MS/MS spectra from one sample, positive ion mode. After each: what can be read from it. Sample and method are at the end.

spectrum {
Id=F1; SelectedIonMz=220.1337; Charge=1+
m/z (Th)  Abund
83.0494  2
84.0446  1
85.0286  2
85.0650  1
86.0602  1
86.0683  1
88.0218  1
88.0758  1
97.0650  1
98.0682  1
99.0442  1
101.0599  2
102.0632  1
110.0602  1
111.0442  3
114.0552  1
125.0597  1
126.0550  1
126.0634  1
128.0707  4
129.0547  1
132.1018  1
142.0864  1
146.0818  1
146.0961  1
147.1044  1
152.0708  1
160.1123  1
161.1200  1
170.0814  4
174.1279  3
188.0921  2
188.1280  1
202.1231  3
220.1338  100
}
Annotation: Ion formula C13H18NO2+; adduct and structure open. Eluted at 0.7 min.
Peaks:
- 83.0494 = C5H7O+
- 84.0446 = C4H6NO+
- 85.0286 = C4H5O2+
- 85.0650 = C5H9O+
- 86.0602 = C4H8NO+
- 88.0758 = C4H10NO+
- 97.0650 = C6H9O+
- 99.0442 = C5H7O2+
- 101.0599 = C5H9O2+
- 110.0602 = C6H8NO+
- 111.0442 = C6H7O2+
- 114.0552 = C5H8NO2+
- 125.0597 = C7H9O2+
- 126.0550 = C6H8NO2+
- 128.0707 = C6H10NO2+
- 132.1018 = C6H14NO2+
- 142.0864 = C7H12NO2+
- 146.0961 = C10H12N+
- 147.1044 = C10H13N+•
- 152.0708 = C8H10NO2+
- 160.1123 = C11H14N+
- 161.1200 = C11H15N+•
- 174.1279 = C12H16N+
- 202.1231 = C13H16NO+
- 220.1338 = precursor

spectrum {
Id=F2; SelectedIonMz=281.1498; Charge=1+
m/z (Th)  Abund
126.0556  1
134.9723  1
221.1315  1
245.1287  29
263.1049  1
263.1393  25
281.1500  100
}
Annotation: Tentative composition C14H21N2O4+. Eluted at 0.7 min.
Peaks:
- 245.1287 = C14H17N2O2+
- 263.1393 = C14H19N2O3+
- 281.1500 = precursor

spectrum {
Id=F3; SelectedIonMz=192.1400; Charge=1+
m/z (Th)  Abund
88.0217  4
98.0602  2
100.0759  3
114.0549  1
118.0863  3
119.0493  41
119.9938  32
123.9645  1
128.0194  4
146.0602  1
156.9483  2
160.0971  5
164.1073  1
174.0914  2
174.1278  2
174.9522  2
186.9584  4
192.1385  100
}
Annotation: Ion formula C12H18NO+; adduct and structure open. Eluted at 0.7 min.
Peaks:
- 98.0602 = C5H8NO+
- 100.0759 = C5H10NO+
- 119.0493 = C8H7O+
- 174.1278 = C12H16N+
- 192.1385 = precursor

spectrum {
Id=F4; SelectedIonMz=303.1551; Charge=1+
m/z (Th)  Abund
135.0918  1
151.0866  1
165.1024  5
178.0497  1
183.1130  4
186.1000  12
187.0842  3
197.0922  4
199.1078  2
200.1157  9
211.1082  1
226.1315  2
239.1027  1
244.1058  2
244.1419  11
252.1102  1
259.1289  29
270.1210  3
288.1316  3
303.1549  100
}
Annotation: C13H23N2O6+; most likely C13H22N2O6 as [M+H]+. No structure assigned. Eluted at 0.8 min.
Peaks:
- 151.0866 = C8H11N2O+
- 165.1024 = C9H13N2O+
- 183.1130 = C9H15N2O2+
- 197.0922 = C9H13N2O3+
- 199.1078 = C9H15N2O3+
- 259.1289 = C11H19N2O5+
- 270.1210 = C12H18N2O5+•
- 288.1316 = C12H20N2O6+•
- 303.1549 = precursor
Ranked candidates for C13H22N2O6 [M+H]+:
- CN=C1CC(O)(CO)CC(NC(C(=O)O)C(C)O)=C1OC 0.39
- COC1=C(NCC(C)O)CC(O)(CO)CC1=NCC(=O)O 0.14
- Palythinol, COC1=C(NC(C)CO)CC(O)(CO)CC1=NCC(=O)O 0.10
- other 0.37

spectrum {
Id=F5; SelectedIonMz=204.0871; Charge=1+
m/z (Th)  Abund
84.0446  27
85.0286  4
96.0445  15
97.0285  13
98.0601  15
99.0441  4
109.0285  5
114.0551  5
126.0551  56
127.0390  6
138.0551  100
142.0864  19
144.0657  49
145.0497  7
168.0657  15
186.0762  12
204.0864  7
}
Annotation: Ion formula C8H14NO5+; adduct and structure open. Class: Organooxygen compounds. Eluted at 0.8 min.
Peaks:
- 84.0446 = C4H6NO+
- 96.0445 = C5H6NO+
- 97.0285 = C5H5O2+
- 98.0601 = C5H8NO+
- 109.0285 = C6H5O2+
- 114.0551 = C5H8NO2+
- 126.0551 = C6H8NO2+
- 127.0390 = C6H7O3+
- 138.0551 = C7H8NO2+
- 142.0864 = C7H12NO2+
- 144.0657 = C6H10NO3+
- 145.0497 = C6H9O4+
- 168.0657 = C8H10NO3+
- 186.0762 = C8H12NO4+
- 204.0864 = precursor

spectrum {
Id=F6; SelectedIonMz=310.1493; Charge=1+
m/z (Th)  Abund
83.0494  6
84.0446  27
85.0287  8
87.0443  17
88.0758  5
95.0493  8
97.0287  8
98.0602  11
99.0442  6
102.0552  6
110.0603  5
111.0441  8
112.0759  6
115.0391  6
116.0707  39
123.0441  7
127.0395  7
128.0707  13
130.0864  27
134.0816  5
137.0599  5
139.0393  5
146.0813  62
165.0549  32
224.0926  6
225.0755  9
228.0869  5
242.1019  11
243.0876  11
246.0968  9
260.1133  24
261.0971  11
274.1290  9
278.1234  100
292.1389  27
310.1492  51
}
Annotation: Ion formula C12H24NO8+; adduct and structure open. Eluted at 0.9 min.
Peaks:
- 83.0494 = C5H7O+
- 84.0446 = C4H6NO+
- 85.0287 = C4H5O2+
- 87.0443 = C4H7O2+
- 88.0758 = C4H10NO+
- 95.0493 = C6H7O+
- 97.0287 = C5H5O2+
- 98.0602 = C5H8NO+
- 99.0442 = C5H7O2+
- 102.0552 = C4H8NO2+
- 110.0603 = C6H8NO+
- 111.0441 = C6H7O2+
- 112.0759 = C6H10NO+
- 115.0391 = C5H7O3+
- 116.0707 = C5H10NO2+
- 123.0441 = C7H7O2+
- 127.0395 = C6H7O3+
- 128.0707 = C6H10NO2+
- 130.0864 = C6H12NO2+
- 134.0816 = C5H12NO3+
- 137.0599 = C8H9O2+
- 139.0393 = C7H7O3+
- 146.0813 = C6H12NO3+
- 165.0549 = C9H9O3+
- 224.0926 = C11H14NO4+
- 225.0755 = C11H13O5+
- 228.0869 = C10H14NO5+
- 242.1019 = C11H16NO5+
- 246.0968 = C10H16NO6+
- 260.1133 = C11H18NO6+
- 261.0971 = C11H17O7+
- 274.1290 = C12H20NO6+
- 278.1234 = C11H20NO7+
- 292.1389 = C12H22NO7+
- 310.1492 = precursor

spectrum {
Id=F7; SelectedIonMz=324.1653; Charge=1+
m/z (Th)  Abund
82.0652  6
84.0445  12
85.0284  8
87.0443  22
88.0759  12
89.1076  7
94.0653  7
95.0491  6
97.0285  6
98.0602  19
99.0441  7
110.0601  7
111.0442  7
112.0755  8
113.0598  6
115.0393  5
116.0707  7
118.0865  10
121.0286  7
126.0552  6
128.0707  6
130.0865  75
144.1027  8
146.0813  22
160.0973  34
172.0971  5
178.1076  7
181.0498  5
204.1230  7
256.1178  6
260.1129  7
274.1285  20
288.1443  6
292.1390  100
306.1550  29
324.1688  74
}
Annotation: No confident match or formula. Eluted at 0.9 min.

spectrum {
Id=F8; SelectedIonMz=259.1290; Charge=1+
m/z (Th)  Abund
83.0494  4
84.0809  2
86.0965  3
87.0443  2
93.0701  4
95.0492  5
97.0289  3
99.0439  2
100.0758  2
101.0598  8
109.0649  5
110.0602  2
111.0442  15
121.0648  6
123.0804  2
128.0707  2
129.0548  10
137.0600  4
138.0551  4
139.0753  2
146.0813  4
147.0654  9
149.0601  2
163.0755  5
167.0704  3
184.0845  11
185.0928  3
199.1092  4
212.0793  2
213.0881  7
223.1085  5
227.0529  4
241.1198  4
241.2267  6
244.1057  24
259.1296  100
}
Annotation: Ion formula C11H19N2O5+; adduct and structure open. Eluted at 0.9 min.
Peaks:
- 83.0494 = C5H7O+
- 84.0809 = C5H10N+
- 86.0965 = C5H12N+
- 87.0443 = C4H7O2+
- 93.0701 = C7H9+
- 95.0492 = C6H7O+
- 97.0289 = C5H5O2+
- 99.0439 = C5H7O2+
- 100.0758 = C5H10NO+
- 101.0598 = C5H9O2+
- 109.0649 = C7H9O+
- 110.0602 = C6H8NO+
- 111.0442 = C6H7O2+
- 121.0648 = C8H9O+
- 123.0804 = C8H11O+
- 128.0707 = C6H10NO2+
- 129.0548 = C6H9O3+
- 137.0600 = C8H9O2+
- 138.0551 = C7H8NO2+
- 139.0753 = C8H11O2+
- 146.0813 = C6H12NO3+
- 147.0654 = C6H11O4+
- 149.0601 = C9H9O2+
- 163.0755 = C10H11O2+
- 167.0704 = C9H11O3+
- 184.0845 = C8H12N2O3+•
- 185.0928 = C8H13N2O3+
- 213.0881 = C9H13N2O4+
- 223.1085 = C11H15N2O3+
- 244.1057 = C10H16N2O5+•
- 259.1296 = precursor

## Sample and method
Source given for the study: environmental samples
Mass spectrometer: Q Exactive
Preparation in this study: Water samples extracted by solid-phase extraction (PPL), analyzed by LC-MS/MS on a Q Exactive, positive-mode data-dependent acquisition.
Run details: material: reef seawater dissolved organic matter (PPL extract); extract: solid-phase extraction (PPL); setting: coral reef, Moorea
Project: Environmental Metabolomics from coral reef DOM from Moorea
Tags: DOM, Coral Reef, Moorea, Diossolved Organic Matter, Environmental Metabolomics
Accession: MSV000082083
